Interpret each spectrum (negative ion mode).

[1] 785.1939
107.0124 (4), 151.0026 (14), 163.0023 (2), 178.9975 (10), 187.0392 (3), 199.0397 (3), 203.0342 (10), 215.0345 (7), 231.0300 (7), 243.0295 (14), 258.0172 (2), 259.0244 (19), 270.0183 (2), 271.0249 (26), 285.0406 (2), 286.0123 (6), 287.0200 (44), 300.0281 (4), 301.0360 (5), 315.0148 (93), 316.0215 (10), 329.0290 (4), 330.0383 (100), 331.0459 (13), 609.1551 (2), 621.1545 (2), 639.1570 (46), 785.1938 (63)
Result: Ion C37H37O19-, likely [M-H]- of C37H38O19; structure open. Estimated probability 0.99. CE 27.5.
Peaks: 785.1938 = C37H37O19- (precursor); 639.1570 = C28H31O17-; 331.0459 = C16H11O8-; 330.0383 = C16H10O8-•; 301.0360 = C15H9O7-; 259.0244 = C13H7O6-; 243.0295 = C13H7O5-; 231.0300 = C12H7O5-; 215.0345 = C12H7O4-; 203.0342 = C11H7O4-
Structure candidates for C37H38O19 [M-H]-, most likely first: COc1cc(-c2oc3cc(O)cc(O)c3c(=O)c2OC2OC(C)C(O)C(O)C2OC2OC(COC(=O)C=Cc3ccc(O)cc3)C(O)C(O)C2O)cc(O)c1O (in silico): 0.13; other: 0.87

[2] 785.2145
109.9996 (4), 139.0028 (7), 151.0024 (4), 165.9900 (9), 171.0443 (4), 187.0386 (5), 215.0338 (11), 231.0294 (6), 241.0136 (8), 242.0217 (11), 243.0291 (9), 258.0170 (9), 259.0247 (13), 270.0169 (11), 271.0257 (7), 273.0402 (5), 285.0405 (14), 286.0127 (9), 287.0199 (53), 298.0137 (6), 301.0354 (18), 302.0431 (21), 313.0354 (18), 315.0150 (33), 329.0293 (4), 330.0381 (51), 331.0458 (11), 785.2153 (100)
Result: Ion C34H41O21-, likely [M-H]- of C34H42O21; structure open. Estimated probability 0.99. CE 27.5.
Peaks: 785.2153 = C34H41O21- (precursor); 331.0458 = C16H11O8-; 330.0381 = C16H10O8-•; 313.0354 = C16H9O7-; 302.0431 = C15H10O7-•; 301.0354 = C15H9O7-; 285.0405 = C15H9O6-; 273.0402 = C14H9O6-; 259.0247 = C13H7O6-; 231.0294 = C12H7O5-

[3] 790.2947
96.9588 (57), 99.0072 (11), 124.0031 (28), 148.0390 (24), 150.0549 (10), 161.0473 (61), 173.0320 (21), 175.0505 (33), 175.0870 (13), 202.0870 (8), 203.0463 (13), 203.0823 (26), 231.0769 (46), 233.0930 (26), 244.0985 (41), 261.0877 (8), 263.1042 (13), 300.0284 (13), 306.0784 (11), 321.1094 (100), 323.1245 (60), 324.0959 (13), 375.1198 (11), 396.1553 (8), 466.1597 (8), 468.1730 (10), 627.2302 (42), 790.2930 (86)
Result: No confident match or formula. CE 27.5.

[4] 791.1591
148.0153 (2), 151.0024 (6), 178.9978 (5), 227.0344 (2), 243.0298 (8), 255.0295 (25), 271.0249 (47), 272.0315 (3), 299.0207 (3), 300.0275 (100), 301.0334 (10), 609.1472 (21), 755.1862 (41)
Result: Ion C36H36ClO18-, likely [M+Cl]- of C36H36O18; structure open. Class: Flavonoids. Estimated probability 0.97. CE 27.5.
Peaks: 755.1862 = C36H35O18-; 609.1472 = C27H29O16-; 300.0275 = C15H8O7-•; 243.0298 = C13H7O5-
Structure candidates for C36H36O18 [M+Cl]-, most likely first: CC1OC(Oc2c(-c3ccc(O)c(O)c3)oc3cc(O)cc(O)c3c2=O)C(OC2OC(COC(=O)C=Cc3ccc(O)cc3)C(O)C(O)C2O)C(O)C1O: 0.19; CC1OC(OC2C(Oc3c(-c4ccc(O)c(O)c4)oc4cc(O)cc(O)c4c3=O)OC(COC(=O)C=Cc3ccc(O)cc3)C(O)C2O)C(O)C(O)C1O: 0.10; other: 0.71

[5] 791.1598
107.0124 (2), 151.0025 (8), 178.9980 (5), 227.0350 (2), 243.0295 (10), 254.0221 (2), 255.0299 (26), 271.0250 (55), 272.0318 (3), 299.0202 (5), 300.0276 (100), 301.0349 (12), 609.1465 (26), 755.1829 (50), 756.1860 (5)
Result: Ion C36H36ClO18-, likely [M+Cl]- of C36H36O18; structure open. Estimated probability 0.97. CE 27.5.
Peaks: 755.1829 = C36H35O18-; 609.1465 = C27H29O16-; 301.0349 = C15H9O7-; 300.0276 = C15H8O7-•; 243.0295 = C13H7O5-
Structure candidates for C36H36O18 [M+Cl]-, most likely first: CC1OC(Oc2c(-c3ccc(O)c(O)c3)oc3cc(O)cc(O)c3c2=O)C(OC2OC(COC(=O)C=Cc3ccc(O)cc3)C(O)C(O)C2O)C(O)C1O: 0.19; CC1OC(OC2C(Oc3c(-c4ccc(O)c(O)c4)oc4cc(O)cc(O)c4c3=O)OC(COC(=O)C=Cc3ccc(O)cc3)C(O)C2O)C(O)C(O)C1O: 0.10; other: 0.71

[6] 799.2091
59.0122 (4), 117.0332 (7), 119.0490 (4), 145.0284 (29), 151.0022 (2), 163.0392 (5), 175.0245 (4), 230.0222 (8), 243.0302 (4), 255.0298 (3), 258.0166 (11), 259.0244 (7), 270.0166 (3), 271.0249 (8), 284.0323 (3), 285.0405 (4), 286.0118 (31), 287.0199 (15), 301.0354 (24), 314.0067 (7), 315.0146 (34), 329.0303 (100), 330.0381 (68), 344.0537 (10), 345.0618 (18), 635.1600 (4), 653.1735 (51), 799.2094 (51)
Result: Ion C38H39O19-, likely [M-H]- of C38H40O19; structure open. Class: Flavonoids. Estimated probability 0.99. CE 27.5.
Peaks: 799.2094 = C38H39O19- (precursor); 653.1735 = C29H33O17-; 345.0618 = C17H13O8-; 330.0381 = C16H10O8-•; 329.0303 = C16H9O8-; 301.0354 = C15H9O7-; 259.0244 = C13H7O6-

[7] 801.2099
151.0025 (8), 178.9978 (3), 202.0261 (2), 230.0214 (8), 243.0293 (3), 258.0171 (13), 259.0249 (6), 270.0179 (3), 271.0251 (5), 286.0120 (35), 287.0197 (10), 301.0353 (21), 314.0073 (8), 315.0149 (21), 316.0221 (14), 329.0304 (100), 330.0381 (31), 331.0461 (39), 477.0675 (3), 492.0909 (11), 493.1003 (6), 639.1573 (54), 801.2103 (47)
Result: Ion C34H41O22-, likely [M-H]- of C34H42O22; structure open. Class: Flavonoids. Estimated probability 0.99. CE 27.5.
Peaks: 801.2103 = C34H41O22- (precursor); 639.1573 = C28H31O17-; 493.1003 = C22H21O13-; 492.0909 = C22H20O13-•; 331.0461 = C16H11O8-; 330.0381 = C16H10O8-•; 329.0304 = C16H9O8-; 316.0221 = C15H8O8-•; 301.0353 = C15H9O7-; 259.0249 = C13H7O6-

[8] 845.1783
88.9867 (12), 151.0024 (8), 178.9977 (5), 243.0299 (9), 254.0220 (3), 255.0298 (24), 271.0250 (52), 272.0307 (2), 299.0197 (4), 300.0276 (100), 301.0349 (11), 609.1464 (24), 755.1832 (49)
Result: Ion C38H37O22-, likely [M+HCOO]- of C37H36O20; structure open. Estimated probability 0.93. CE 27.5.
Peaks: 755.1832 = C36H35O18-; 609.1464 = C27H29O16-; 301.0349 = C15H9O7-; 300.0276 = C15H8O7-•; 243.0299 = C13H7O5-

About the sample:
Study organism: Ginkgo biloba
Acquired on: Q Exactive
Dataset: Reference metabolome of Ginkgo biloba, several tissues, redundant spectra removed
